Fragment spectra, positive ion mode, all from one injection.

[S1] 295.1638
S [over 30%]	136.0744 [C8H10NO+], 247.1079
M [5 to 30%]	91.0523, 119.0470, 137.0768, 295.1659 [precursor]
W [up to 5%]	121.0639 [C8H9O+], 130.0852 [C6H12NO2+], 141.0645, 147.0436 [C9H7O2+], 248.1084, 249.1533, 278.1353
What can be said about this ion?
Tentative: H-Tyr-Leu-OH (C15H22N2O4, [M+H]+), CC(C)CC(NC(=O)C(N)Cc1ccc(O)cc1)C(=O)O, or a close isomer. The isomer H-Tyr-Ile-OH (CCC(C)C(NC(=O)C(N)Cc1ccc(O)cc1)C(=O)O) fits about as well. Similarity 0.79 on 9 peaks. Elutes at 1.7 min.

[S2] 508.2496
S [over 30%]	508.2488 [precursor]
M [5 to 30%]	86.0944, 110.0697 [C5H8N3+], 227.1129, 419.2001 [C19H27N6O5+ (loss of C3H7NO2)]
W [up to 5%]	83.0578, 93.0432, 111.0733, 120.0846, 141.0628, 141.1006, 155.0774, 156.0749, 159.0720, 185.0937, 187.1016, 228.1156, 229.1326 [C14H17N2O+], 233.0956, 234.1179 [C7H16N5O4+], 244.1243 [C5H18N5O6+], 245.1352, 255.1414, 256.1237, 260.1241, 311.1898, 342.1618, 344.1649, 391.2073 [C18H27N6O4+], 392.2102, 420.2064, 425.2249, 437.2042 [C20H29N4O7+ (loss of C2H5N3)], 478.1625, 490.2392 [C22H32N7O6+ (loss of H2O)], 506.2171
Annotation?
Likely formula C22H33N7O7 ([M+H]+, ion C22H34N7O7+). (p = 0.90). Elutes at 2.1 min.
Chance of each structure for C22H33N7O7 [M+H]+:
CC(C)CC(NC(=O)CNC(=O)C1CCC(=O)N1)C(=O)NC(Cc1cnc[nH]1)C(=O)NC(C)C(=O)O (in silico): 0.07
CCC(C)C(NC(=O)CNC(=O)C1CCC(=O)N1)C(=O)NC(Cc1cnc[nH]1)C(=O)NC(C)C(=O)O (in silico): 0.05
not listed: 0.88

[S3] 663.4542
S [over 30%]	327.0756 [C18H16O4P+], 383.1385 [C22H24O4P+], 439.2006 [C26H32O4P+], 495.2649 [C30H40O4P+], 551.3301 [C34H48O4P+], 607.3871 [C38H56O4P+ (loss of C4H8)], 608.3942 [C38H57O4P+•], 663.4507 [precursor]
M [5 to 30%]	251.0394, 284.8225, 307.1079, 328.0801, 363.1676, 384.1430, 440.2055, 441.2019, 496.2694, 552.3217, 609.3745
W [up to 5%]	153.0725, 159.0694, 161.1284, 162.9059, 175.0092, 176.0141, 226.0799, 233.0039, 283.2495, 285.8029, 311.3004, 497.2618, 512.3046, 538.9617, 547.9449, 569.3649, 607.3347
What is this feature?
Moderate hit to Tris(2,4-di-tert-butylphenyl)phosphate, P(=O)(Oc1ccc(C(C)(C)C)cc1C(C)(C)C)(Oc1ccc(C(C)(C)C)cc1C(C)(C)C)Oc1ccc(C(C)(C)C)cc1C(C)(C)C; C42H63O4P as [M+H]+. The formula is firmer than the structure. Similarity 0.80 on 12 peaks. Elutes at 8.7 min.

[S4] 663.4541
S [over 30%]	327.0764 [C18H16O4P+], 383.1374 [C22H24O4P+], 439.2003 [C26H32O4P+], 495.2631 [C30H40O4P+], 551.3260 [C34H48O4P+], 607.3916 [C38H56O4P+ (loss of C4H8)], 608.3917, 663.4531 [precursor]
M [5 to 30%]	147.1163, 251.0435, 328.0825, 384.1403, 440.2062, 441.2117, 496.2691, 497.2635, 552.3296, 609.3987
W [up to 5%]	153.0626, 175.0122, 229.0958, 283.2648, 303.1277, 305.0899, 307.1003, 307.1246, 363.1705, 385.1922, 457.9084, 496.2189, 553.3438
Best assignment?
Putatively Tris(2,4-di-tert-butylphenyl)phosphate (C42H63O4P, [M+H]+): CC(C)(C)c1ccc(OP(=O)(Oc2ccc(C(C)(C)C)cc2C(C)(C)C)Oc2ccc(C(C)(C)C)cc2C(C)(C)C)c(C(C)(C)C)c1. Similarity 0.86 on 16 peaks. Elutes at 9.6 min.

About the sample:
Species named by the depositors: Homo sapiens
Acquired on: maXis
Medium: brain heart infusion broth
Strain: Capnocytophaga sputigena CC21 001D
Material: culture supernatant
Setting: anaerobic
Method: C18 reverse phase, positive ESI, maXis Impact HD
Extract: SPE, 100% methanol elution
Dataset: HMP cultures full set
Repository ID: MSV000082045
